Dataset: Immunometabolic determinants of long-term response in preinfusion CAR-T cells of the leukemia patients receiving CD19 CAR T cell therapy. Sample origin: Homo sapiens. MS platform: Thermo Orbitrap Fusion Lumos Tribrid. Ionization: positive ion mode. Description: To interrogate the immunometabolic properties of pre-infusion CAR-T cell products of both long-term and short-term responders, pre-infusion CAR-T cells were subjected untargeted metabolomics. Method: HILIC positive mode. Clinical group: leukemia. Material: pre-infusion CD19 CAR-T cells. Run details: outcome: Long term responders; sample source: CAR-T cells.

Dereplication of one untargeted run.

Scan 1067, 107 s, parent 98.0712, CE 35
(54.0338 43.3) <C3H4N+ (loss of CH4N2)>
(57.0447 24.5) <C2H5N2+ (loss of C2H3N)>
(71.0603 2.5)
(81.0447 69.3) <C4H5N2+ (loss of NH3)>
(98.0713 100.0) <C4H8N3+ (precursor)>
-> Ion formula C4H8N3+; adduct and structure open.

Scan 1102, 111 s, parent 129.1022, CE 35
(56.0494 8.7) <C3H6N+ (loss of C3H7NO)>
(58.0650 8.2) <C3H8N+ (loss of C3H5NO)>
(59.0603 5.7) <C2H7N2+ (loss of C4H6O)>
(68.0494 5.3) <C4H6N+ (loss of C2H7NO)>
(70.0650 8.5) <C4H8N+ (loss of C2H5NO)>
(83.0602 5.4) <C4H7N2+ (loss of C2H6O)>
(84.0681 8.3)
(86.0599 4.7) <C4H8NO+ (loss of C2H5N)>
(87.0916 8.9) <C4H11N2+ (loss of C2H2O)>
(100.0756 5.6) <C5H10NO+ (loss of CH3N)>
(101.1072 15.0) <C5H13N2+ (loss of CO)>
(111.0916 17.3) <C6H11N2+ (loss of H2O)>
(112.0756 8.7) <C6H10NO+ (loss of NH3)>
(129.1022 100.0) <C6H13N2O+ (precursor)>
-> Likely formula C6H12N2O ([M+H]+, ion C6H13N2O+).
Chance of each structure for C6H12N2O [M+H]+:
  3-(ethylhydrazinylidene)butan-2-one, CCNN=C(C)C(C)=O 35%
  not listed 65%

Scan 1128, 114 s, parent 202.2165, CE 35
(58.0651 7.0) <C3H8N+>
(79.0290 3.6)
(93.0447 6.6)
(100.1121 30.1) <C6H14N+>
(120.0557 15.5)
(121.0635 6.7)
(134.0713 8.4)
(142.1591 100.0) <C9H20N+ (loss of C3H8O)>
(161.0822 41.4)
(162.0900 10.5)
(175.0980 7.4)
(179.0928 5.8)
(184.2062 5.2) <C12H26N+ (loss of H2O)>
(202.2168 65.4) <C12H28NO+ (precursor)>
-> Likely formula C12H27NO ([M+H]+, ion C12H28NO+). Likely class: Organonitrogen compounds.
Chance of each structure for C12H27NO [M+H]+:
  4-(dibutylamino)butan-2-ol, CCCCN(CCCC)CCC(C)O (in silico) 17%
  not listed 83%

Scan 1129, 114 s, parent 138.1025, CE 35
(56.0495 61.0) <C3H6N+ (loss of C4H6N2)>
(81.0447 12.7) <C4H5N2+ (loss of C3H7N)>
(83.0604 10.3) <C4H7N2+ (loss of C3H5N)>
(93.0699 11.2)
(94.0651 12.7) <C6H8N+ (loss of CH4N2)>
(95.0604 16.3) <C5H7N2+ (loss of C2H5N)>
(96.0556 18.5) <C4H6N3+ (loss of C3H6)>
(97.0396 10.5)
(97.0760 25.6) <C5H9N2+ (loss of C2H3N)>
(110.0713 14.0) <C5H8N3+ (loss of C2H4)>
(120.0808 10.2)
(121.0761 16.1) <C7H9N2+ (loss of NH3)>
(121.0887 16.0)
(138.1026 100.0) <C7H12N3+ (precursor)>
-> Ion formula C7H12N3+; adduct and structure open.

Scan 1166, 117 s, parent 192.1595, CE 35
(55.0542 3.7) <C4H7+>
(56.0494 4.7) <C3H6N+>
(58.0651 3.1) <C3H8N+>
(59.0491 16.6) <C3H7O+>
(70.0651 5.5) <C4H8N+>
(81.0698 4.7) <C6H9+>
(96.0808 3.6) <C6H10N+ (loss of C3H12O3)>
(98.0964 59.4) <C6H12N+ (loss of C3H10O3)>
(110.0713 2.8)
(114.0914 4.5) <C6H12NO+ (loss of C3H10O2)>
(116.1070 12.8) <C6H14NO+ (loss of C3H8O2)>
(156.1385 22.5) <C9H18NO+ (loss of 2 H2O)>
(174.1491 74.7) <C9H20NO2+ (loss of H2O)>
(192.1597 100.0) <C9H22NO3+ (precursor)>
-> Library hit: Triisopropanolamine; C9H21NO3; [M+H]+; C(C(C)O)N(CC(C)O)CC(C)O.

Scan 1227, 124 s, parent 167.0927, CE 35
(56.0494 4.2) <C3H6N+>
(83.0603 4.5) <C4H7N2+ (loss of C3H4N2O)>
(84.0443 4.9) <C4H6NO+ (loss of C3H5N3)>
(84.0556 5.0) <C3H6N3+ (loss of C4H5NO)>
(97.0760 4.0) <C5H9N2+ (loss of C2H2N2O)>
(98.0713 6.2) <C4H8N3+ (loss of C3H3NO)>
(109.0760 5.3) <C6H9N2+ (loss of CH2N2O)>
(110.0711 6.4) <C5H8N3+ (loss of C2H3NO)>
(124.0871 4.5) <C6H10N3+ (loss of HNCO)>
(125.0710 22.2) <C6H9N2O+ (loss of CH2N2)>
(125.0823 100.0) <C5H9N4+ (loss of C2H2O)>
(126.0663 4.9) <C5H8N3O+ (loss of C2H3N)>
(150.1027 5.9)
(167.0929 14.9) <C7H11N4O+ (precursor)>
-> Ion formula C7H11N4O+; adduct and structure open. Likely class: Organonitrogen compounds.

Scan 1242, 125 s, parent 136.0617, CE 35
(54.0338 2.7) <C3H4N+ (loss of C2H2N4)>
(67.0290 1.7) <C3H3N2+ (loss of C2H3N3)>
(68.0494 4.2)
(91.0542 2.9)
(92.0243 3.3) <C4H2N3+ (loss of CH4N2)>
(94.0399 4.1) <C4H4N3+ (loss of CH2N2)>
(95.0603 10.1)
(96.0681 6.2)
(109.0509 1.4) <C4H5N4+ (loss of HCN)>
(109.0760 9.0)
(119.0353 22.1) <C5H3N4+ (loss of NH3)>
(119.0603 1.3)
(121.0887 2.1)
(136.0618 100.0) <C5H6N5+ (precursor)>
-> Ion formula C5H6N5+; adduct and structure open. Likely class: Imidazopyrimidines.

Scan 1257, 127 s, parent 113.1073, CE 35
(54.0337 19.9) <C3H4N+ (loss of C3H9N)>
(56.0494 3.6)
(70.0650 3.1)
(83.0602 100.0) <C4H7N2+ (loss of C2H6)>
(86.0599 6.2)
(95.0602 6.0)
(113.1072 49.9) <C6H13N2+ (precursor)>
-> Likely formula C6H12N2 ([M+H]+, ion C6H13N2+).

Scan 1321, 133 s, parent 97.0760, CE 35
(54.0338 64.5) <C3H4N+ (loss of C2H5N)>
(57.0447 37.2) <C2H5N2+ (loss of C3H4)>
(57.0698 3.4)
(71.0603 3.8)
(81.0446 100.0) <C4H5N2+ (loss of CH4)>
-> Ion formula C5H9N2+; adduct and structure open.

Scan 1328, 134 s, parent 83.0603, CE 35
(55.0542 1.6)
(56.0494 27.3) <C3H6N+ (loss of HCN)>
(83.0603 100.0) <C4H7N2+ (precursor)>
-> Ion formula C4H7N2+; adduct and structure open.

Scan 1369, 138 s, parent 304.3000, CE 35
(58.0651 13.0) <C3H8N+>
(91.0542 60.5) <C7H7+>
(212.2374 26.0) <C14H30N+ (loss of C7H8)>
(304.3005 100.0) <C21H38N+ (precursor)>
-> Ion formula C21H38N+; adduct and structure open. Likely class: Benzene and substituted derivatives.

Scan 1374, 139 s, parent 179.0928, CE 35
(56.0131 27.1) <C2H2NO+>
(68.0495 14.3) <C4H6N+>
(69.0447 13.3) <C3H5N2+>
(95.0604 43.0) <C5H7N2+ (loss of C3H4N2O)>
(96.0556 13.5) <C4H6N3+ (loss of C4H5NO)>
(97.0396 22.1) <C4H5N2O+ (loss of C4H6N2)>
(110.0713 20.7) <C5H8N3+ (loss of C3H3NO)>
(120.0558 16.3) <C6H6N3+ (loss of C2H5NO)>
(120.0809 27.3)
(124.0871 9.6) <C6H10N3+ (loss of C2HNO)>
(137.0823 100.0) <C6H9N4+ (loss of C2H2O)>
(138.0662 10.0) <C6H8N3O+ (loss of C2H3N)>
(141.0660 12.6)
(179.0930 52.4) <C8H11N4O+ (precursor)>
-> Ion formula C8H11N4O+; adduct and structure open. Likely class: Azoles.

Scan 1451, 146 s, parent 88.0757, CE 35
(58.0652 5.5) <C3H8N+ (loss of CH2O)>
(59.0492 2.4) <C3H7O+ (loss of CH3N)>
(60.0444 5.0) <C2H6NO+ (loss of C2H4)>
(70.0650 33.5) <C4H8N+ (loss of H2O)>
(71.0128 2.9)
(88.0757 100.0) <C4H10NO+ (precursor)>
-> Ion formula C4H10NO+; adduct and structure open.

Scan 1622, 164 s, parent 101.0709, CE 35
(59.0603 100.0) <C2H7N2+ (loss of C2H2O)>
(60.0443 20.7) <C2H6NO+ (loss of C2H3N)>
(101.0709 10.1) <C4H9N2O+ (precursor)>
-> Likely formula C4H8N2O ([M+H]+, ion C4H9N2O+). Likely class: Carboxylic acids and derivatives.
Chance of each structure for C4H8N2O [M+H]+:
  N-(1-aminoethylidene)acetamide, CC(=O)N=C(C)N 10%
  N-(methyliminomethyl)acetamide, CN=CNC(C)=O 5%
  not listed 85%

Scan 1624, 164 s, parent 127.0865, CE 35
(56.0495 15.7) <C3H6N+ (loss of C3H5NO)>
(58.0651 5.5) <C3H8N+ (loss of C3H3NO)>
(68.0494 3.7) <C4H6N+ (loss of C2H5NO)>
(70.0651 6.4) <C4H8N+ (loss of C2H3NO)>
(82.0651 4.0) <C5H8N+ (loss of CH3NO)>
(85.0761 9.3) <C4H9N2+ (loss of C2H2O)>
(86.0601 7.3) <C4H8NO+ (loss of C2H3N)>
(97.0760 8.4) <C5H9N2+ (loss of CH2O)>
(98.0600 9.8) <C5H8NO+ (loss of CH3N)>
(99.0555 4.5) <C4H7N2O+ (loss of C2H4)>
(99.0917 3.6) <C5H11N2+ (loss of CO)>
(109.0761 8.3) <C6H9N2+ (loss of H2O)>
(110.0601 12.4) <C6H8NO+ (loss of NH3)>
(127.0867 100.0) <C6H11N2O+ (precursor)>
-> Ion formula C6H11N2O+; adduct and structure open.

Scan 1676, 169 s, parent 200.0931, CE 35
(66.0337 25.1) <C4H4N+>
(114.9826 22.4)
(118.0399 33.0) <C6H4N3+ (loss of C4H6N2)>
(120.0555 30.8) <C6H6N3+ (loss of C4H4N2)>
(123.0804 28.4)
(132.0556 40.8) <C7H6N3+ (loss of C3H4N2)>
(133.0634 52.4) <C7H7N3+•>
(135.9565 37.6)
(153.9670 17.9)
(158.9724 27.9)
(159.0665 80.6) <C8H7N4+ (loss of C2H3N)>
(160.0743 89.8) <C8H8N4+•>
(173.0821 20.3) <C9H9N4+ (loss of HCN)>
(200.0932 100.0) <C10H10N5+ (precursor)>
-> Ion formula C10H10N5+; adduct and structure open.

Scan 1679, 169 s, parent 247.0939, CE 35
(136.0619 100.0) <C5H6N5+>
(247.0946 17.8) <C10H11N6O2+ (precursor)>
-> Ion formula C10H11N6O2+; adduct and structure open.
Chance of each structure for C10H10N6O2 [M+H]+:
  Nc1ncnc2c1ncn2C1CCC(=O)NC1=O (in silico) 9%
  O=C1CCC(C(=O)Nc2ncnc3nc[nH]c23)N1 (in silico) 6%
  not listed 85%

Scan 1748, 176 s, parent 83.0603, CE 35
(55.0542 1.2)
(56.0495 24.2) <C3H6N+ (loss of HCN)>
(83.0604 100.0) <C4H7N2+ (precursor)>
-> Ion formula C4H7N2+; adduct and structure open. Likely class: Azoles. May be an in-source fragment.

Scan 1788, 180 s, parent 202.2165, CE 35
(58.0652 7.0) <C3H8N+>
(86.0966 3.9)
(100.1122 32.9) <C6H14N+>
(142.1593 100.0) <C9H20N+ (loss of C3H8O)>
(146.1543 3.1)
(161.0824 3.9)
(184.2064 5.2) <C12H26N+ (loss of H2O)>
(202.2168 60.1) <C12H28NO+ (precursor)>
-> Likely formula C12H27NO ([M+H]+, ion C12H28NO+). Likely class: Organonitrogen compounds.
Chance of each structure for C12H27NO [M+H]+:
  4-(dibutylamino)butan-2-ol, CCCCN(CCCC)CCC(C)O (in silico) 17%
  not listed 83%

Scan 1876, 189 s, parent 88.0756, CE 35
(58.0652 5.7) <C3H8N+ (loss of CH2O)>
(59.0492 3.1) <C3H7O+ (loss of CH3N)>
(60.0444 2.7) <C2H6NO+ (loss of C2H4)>
(70.0651 24.0) <C4H8N+ (loss of H2O)>
(88.0757 100.0) <C4H10NO+ (precursor)>
-> Likely formula C4H9NO ([M+H]+, ion C4H10NO+).
Chance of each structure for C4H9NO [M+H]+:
  Morpholine, C1COCCN1 41%
  2-(1-Aziridinyl)ethanol, OCCN1CC1 5%
  not listed 54%

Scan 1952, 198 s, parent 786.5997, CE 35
(86.0965 5.5) <C5H12N+>
(124.9999 6.3) <C2H6O4P+>
(184.0736 100.0) <C5H15NO4P+>
(786.6006 29.2) <C44H85NO8P+ (precursor)>
-> Ion formula C44H85NO8P+; adduct and structure open.

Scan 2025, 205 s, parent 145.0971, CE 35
(62.9291 36.2)
(85.0761 100.0) <C4H9N2+ (loss of C2H4O2)>
(103.9557 14.5)
(121.9663 46.1)
(145.0975 3.7) <C6H13N2O2+ (precursor)>
-> Likely formula C6H12N2O2 ([M+H]+, ion C6H13N2O2+).
Chance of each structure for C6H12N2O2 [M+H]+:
  1-(2-hydroxyethyl)piperazin-2-one, O=C1CNCCN1CCO 8%
  4-(2-hydroxyethyl)piperazin-2-one, O=C1CN(CCO)CCN1 4%
  not listed 88%

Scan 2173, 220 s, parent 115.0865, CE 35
(53.0386 3.7) <C4H5+ (loss of CH6N2O)>
(55.0542 3.0) <C4H7+ (loss of CH4N2O)>
(56.0495 4.2) <C3H6N+ (loss of C2H5NO)>
(58.0651 3.6) <C3H8N+ (loss of C2H3NO)>
(59.0366 2.6)
(70.0651 7.1) <C4H8N+ (loss of CH3NO)>
(73.0760 3.9) <C3H9N2+ (loss of C2H2O)>
(74.0964 2.9)
(80.0495 11.8) <C5H6N+ (loss of H2O + NH3)>
(82.0526 6.7)
(87.0917 20.6) <C4H11N2+ (loss of CO)>
(97.0761 16.1) <C5H9N2+ (loss of H2O)>
(98.0601 18.0) <C5H8NO+ (loss of NH3)>
(115.0867 100.0) <C5H11N2O+ (precursor)>
-> Ion formula C5H11N2O+; adduct and structure open.

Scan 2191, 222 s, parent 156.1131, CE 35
(58.0651 6.3) <C3H8N+ (loss of C4H6N2O)>
(70.0651 8.1) <C4H8N+ (loss of C3H6N2O)>
(80.0494 12.4) <C5H6N+ (loss of C2H8N2O)>
(86.0964 30.4) <C5H12N+ (loss of C2H2N2O)>
(87.0916 9.4) <C4H11N2+ (loss of C3H3NO)>
(97.0760 70.9) <C5H9N2+ (loss of C2H5NO)>
(98.0475 4.7)
(111.0916 9.9) <C6H11N2+ (loss of CH3NO)>
(114.1026 57.1) <C5H12N3+ (loss of C2H2O)>
(115.0866 7.8) <C5H11N2O+ (loss of C2H3N)>
(121.0761 4.6) <C7H9N2+ (loss of H2O + NH3)>
(138.1028 7.1) <C7H12N3+ (loss of H2O)>
(139.0742 4.9)
(156.1134 100.0) <C7H14N3O+ (precursor)>
-> Ion formula C7H14N3O+; adduct and structure open.

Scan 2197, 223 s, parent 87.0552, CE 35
(59.0604 37.3) <C2H7N2+ (loss of CO)>
(60.0443 19.9) <C2H6NO+ (loss of HCN)>
(70.0287 9.7) <C3H4NO+ (loss of NH3)>
(70.0651 37.2)
(87.0553 100.0) <C3H7N2O+ (precursor)>
-> Likely formula C3H6N2O ([M+H]+, ion C3H7N2O+). Likely class: Carboxylic acids and derivatives.
Chance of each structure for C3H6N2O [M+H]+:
  N-methanimidoyl-N-methylformamide, CN(C=N)C=O 19%
  3-aminoazetidin-2-one, NC1CNC1=O 7%
  N-(methyliminomethyl)formamide, CN=CNC=O 5%
  not listed 69%

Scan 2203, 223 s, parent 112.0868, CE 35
(54.0338 3.8) <C3H4N+ (loss of C2H6N2)>
(56.0494 2.5) <C3H6N+ (loss of C2H4N2)>
(67.0292 1.2) <C3H3N2+ (loss of C2H7N)>
(68.0494 3.2) <C4H6N+ (loss of CH4N2)>
(69.0447 2.0) <C3H5N2+ (loss of C2H5N)>
(70.0650 15.1) <C4H8N+ (loss of CH2N2)>
(71.0603 6.5) <C3H7N2+ (loss of C2H3N)>
(82.0276 1.0)
(83.0602 1.4) <C4H7N2+ (loss of CH3N)>
(85.0760 5.1) <C4H9N2+ (loss of HCN)>
(95.0239 4.4)
(95.0603 7.4) <C5H7N2+ (loss of NH3)>
(97.0634 2.0)
(112.0869 100.0) <C5H10N3+ (precursor)>
-> Ion formula C5H10N3+; adduct and structure open.

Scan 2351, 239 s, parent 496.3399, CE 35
(86.0965 11.4) <C5H12N+>
(104.1071 44.8) <C5H14NO+>
(125.0000 5.7) <C2H6O4P+>
(184.0736 100.0) <C5H15NO4P+>
(313.2742 3.5)
(478.3298 8.9) <C24H49NO6P+ (loss of H2O)>
(496.3403 54.7) <C24H51NO7P+ (precursor)>
-> LPC 16:0, C24H50NO7P, [M+H]+; lysophosphatidylcholine by its class-specific fragments. The spectrum gives chain length, not branching or attachment site.

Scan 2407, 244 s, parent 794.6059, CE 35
(86.0964 5.0) <C5H12N+>
(124.9998 6.3) <C2H6O4P+>
(184.0737 100.0) <C5H15NO4P+>
(794.6082 21.5) <C46H85NO7P+ (precursor)>
-> Likely formula C46H84NO7P ([M+H]+, ion C46H85NO7P+). Likely class: Glycerophospholipids.

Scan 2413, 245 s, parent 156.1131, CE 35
(58.0651 6.0) <C3H8N+ (loss of C4H6N2O)>
(69.0698 5.6) <C5H9+ (loss of C2H5N3O)>
(70.0650 7.3) <C4H8N+ (loss of C3H6N2O)>
(80.0494 10.9) <C5H6N+ (loss of C2H8N2O)>
(86.0964 33.0) <C5H12N+ (loss of C2H2N2O)>
(87.0917 10.9) <C4H11N2+ (loss of C3H3NO)>
(97.0760 63.7) <C5H9N2+ (loss of C2H5NO)>
(100.0506 5.1) <C3H6N3O+ (loss of C4H8)>
(111.0916 8.9) <C6H11N2+ (loss of CH3NO)>
(114.0298 5.1)
(114.1026 53.6) <C5H12N3+ (loss of C2H2O)>
(115.0867 9.8) <C5H11N2O+ (loss of C2H3N)>
(138.1026 7.1) <C7H12N3+ (loss of H2O)>
(156.1134 100.0) <C7H14N3O+ (precursor)>
-> Ion formula C7H14N3O+; adduct and structure open.

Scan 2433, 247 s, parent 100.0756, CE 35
(55.0542 60.1) <C4H7+ (loss of CH3NO)>
(57.0447 4.3)
(58.0288 10.2) <C2H4NO+ (loss of C3H6)>
(58.0525 10.6)
(58.0651 26.2) <C3H8N+ (loss of C2H2O)>
(59.0492 2.4) <C3H7O+ (loss of C2H3N)>
(59.0603 12.1)
(68.9947 3.0)
(72.0444 3.2) <C3H6NO+ (loss of C2H4)>
(72.0681 8.4)
(82.0651 12.9) <C5H8N+ (loss of H2O)>
(83.0239 8.0)
(83.0605 4.6)
(100.0757 100.0) <C5H10NO+ (precursor)>
-> Ion formula C5H10NO+; adduct and structure open.

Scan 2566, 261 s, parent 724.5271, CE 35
(91.0549 9.0) <C7H7+>
(93.0705 7.1) <C7H9+>
(95.0862 7.1) <C7H11+>
(105.0707 6.5) <C8H9+>
(107.0863 4.7) <C8H11+>
(119.0865 7.9) <C9H11+>
(121.1021 5.9) <C9H13+>
(129.0556 4.8) <C6H9O3+>
(133.1022 5.5) <C10H13+>
(203.1811 7.9)
(266.2869 12.7)
(361.2775 100.0) <C26H35N+•>
(364.2648 45.8)
(583.5150 7.8)
-> Likely formula C41H74NO7P ([M+H]+, ion C41H75NO7P+). Likely class: Glycerophospholipids.

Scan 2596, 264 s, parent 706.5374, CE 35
(86.0972 7.3) <C5H12N+>
(125.0010 5.9)
(184.0753 100.0) <C12H10NO+>
(706.5460 21.6) <C38H77NO8P+ (precursor)>
-> Likely formula C38H76NO8P ([M+H]+, ion C38H77NO8P+). Likely class: Glycerophospholipids.

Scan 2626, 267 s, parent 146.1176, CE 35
(60.0807 4.3) <C3H10N+ (loss of C4H6O2)>
(87.0441 100.0) <C4H7O2+ (loss of C3H9N)>
(146.1178 15.5) <C7H16NO2+ (precursor)>
-> Ion formula C7H16NO2+; adduct and structure open.
Chance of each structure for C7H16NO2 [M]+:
  Deoxycarnitine, C[N+](C)(C)CCCC(=O)O 39%
  Acetylcholine, CC(=O)OCC[N+](C)(C)C 16%
  not listed 45%
